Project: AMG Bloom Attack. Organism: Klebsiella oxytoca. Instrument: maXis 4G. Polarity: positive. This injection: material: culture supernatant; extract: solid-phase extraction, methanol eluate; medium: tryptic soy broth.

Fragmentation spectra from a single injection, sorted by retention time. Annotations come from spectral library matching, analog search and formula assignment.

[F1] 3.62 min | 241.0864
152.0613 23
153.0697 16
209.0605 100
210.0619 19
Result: Neutral losses: CH4O (methanol) to 209.0605. C15H12O3, [M+H]+: Methyl 2-benzoylbenzoate or an isomer (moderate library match). O=C(OC)c1ccccc1C(=O)c1ccccc1

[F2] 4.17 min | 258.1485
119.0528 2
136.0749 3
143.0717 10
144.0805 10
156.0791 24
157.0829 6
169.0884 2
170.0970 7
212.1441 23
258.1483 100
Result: Assigned ions: 212.1441 C15H18N+, 156.0791 C11H10N+. Ion C16H20NO2+, likely [M+H]+ of C16H19NO2; structure open. Class: Carboxylic acids and derivatives. Confidence 0.93.
Chance of each structure for C16H19NO2 [M+H]+: 4-methyl-2-(naphthalen-2-ylamino)pentanoic acid, CC(C)CC(Nc1ccc2ccccc2c1)C(=O)O 0.15 | something else 0.85

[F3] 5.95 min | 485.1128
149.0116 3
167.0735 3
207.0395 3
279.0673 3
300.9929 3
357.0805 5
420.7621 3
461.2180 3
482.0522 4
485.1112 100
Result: Composition C23H21F3N2NaO3S+; not identified further. Another ion of the same compound would help confirm this. Confidence 0.94.

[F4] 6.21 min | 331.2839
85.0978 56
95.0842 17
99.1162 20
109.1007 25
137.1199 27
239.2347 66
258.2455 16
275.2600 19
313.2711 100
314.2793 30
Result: Main product ions: 313.2711 C19H37O3+, 275.2600 C16H35O3+, 239.2347 C16H31O+, 109.1007 C8H13+, 99.1162 C7H15+, 95.0842 C7H11+. Composition C19H39O4+; not identified further. Confidence 0.98.

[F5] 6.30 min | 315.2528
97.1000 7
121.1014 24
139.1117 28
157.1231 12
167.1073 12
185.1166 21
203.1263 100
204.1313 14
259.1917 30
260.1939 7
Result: Losses: C4H8 (butene) to 259.1917. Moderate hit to Dibutyl sebacate, CCCCOC(=O)CCCCCCCCC(=O)OCCCC; C18H34O4 as [M+H]+. The formula is firmer than the structure. Belongs to Lipids and lipid-like molecules > Fatty Acyls.

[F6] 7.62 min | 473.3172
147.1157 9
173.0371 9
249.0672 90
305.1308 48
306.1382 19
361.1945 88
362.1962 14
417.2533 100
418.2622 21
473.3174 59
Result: Fragment formulas: 417.2533 C25H38O3P+, 361.1945 C21H30O3P+, 305.1308 C17H22O3P+. Ion C29H46O3P+, likely [M+H]+ of C29H45O3P; structure open. Class: Benzene and substituted derivatives. Confidence 0.91.
Chance of each structure for C29H45O3P [M+H]+: CC(C)(C)c1ccc(OP(C)(=O)Oc2ccc(C(C)(C)C)cc2C(C)(C)C)c(C(C)(C)C)c1 0.25 | bis(2,4-ditert-butylphenyl) methyl phosphite, COP(Oc1ccc(C(C)(C)C)cc1C(C)(C)C)Oc1ccc(C(C)(C)C)cc1C(C)(C)C 0.14 | Cc1cc(C(C)(C)C)c(OP(O)Oc2ccc(C(C)(C)C)cc2C(C)(C)C)c(C(C)(C)C)c1 0.11 | something else 0.50

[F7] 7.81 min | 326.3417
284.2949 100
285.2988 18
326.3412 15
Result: Ion C21H44NO+, likely [M+H]+ of C21H43NO; structure open. Class: Fatty Acyls. Confidence 0.97.
Chance of each structure for C21H43NO [M+H]+: N-propan-2-yloctadecanamide, CCCCCCCCCCCCCCCCCC(=O)NC(C)C 0.33 | 16-methyl-N-propan-2-ylheptadecanamide, CC(C)CCCCCCCCCCCCCCC(=O)NC(C)C 0.03 | something else 0.64

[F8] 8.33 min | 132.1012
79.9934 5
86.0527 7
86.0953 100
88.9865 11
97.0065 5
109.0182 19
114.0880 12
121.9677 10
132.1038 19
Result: Ion C6H14NO2+, likely [M+H]+ of C6H13NO2; structure open. Class: Carboxylic acids and derivatives. Confidence 0.92.
Chance of each structure for C6H13NO2 [M+H]+: Leucine, CC(C)CC(N)C(=O)O 0.49 | Isoleucine, CCC(C)C(N)C(=O)O 0.07 | something else 0.44

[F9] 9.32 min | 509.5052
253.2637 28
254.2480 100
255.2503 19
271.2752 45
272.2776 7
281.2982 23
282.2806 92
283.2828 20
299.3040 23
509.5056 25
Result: Assigned ions: 282.2806 C18H36NO+, 271.2752 C16H35N2O+, 254.2480 C16H32NO+, 253.2637 C16H33N2+. Ion C32H65N2O2+, likely [M+H]+ of C32H64N2O2; structure open. Class: Fatty Acyls. Confidence 0.92.
Chance of each structure for C32H64N2O2 [M+H]+: N-[2-(tetradecanoylamino)ethyl]hexadecanamide, CCCCCCCCCCCCCCCC(=O)NCCNC(=O)CCCCCCCCCCCCC 0.50 | something else 0.50
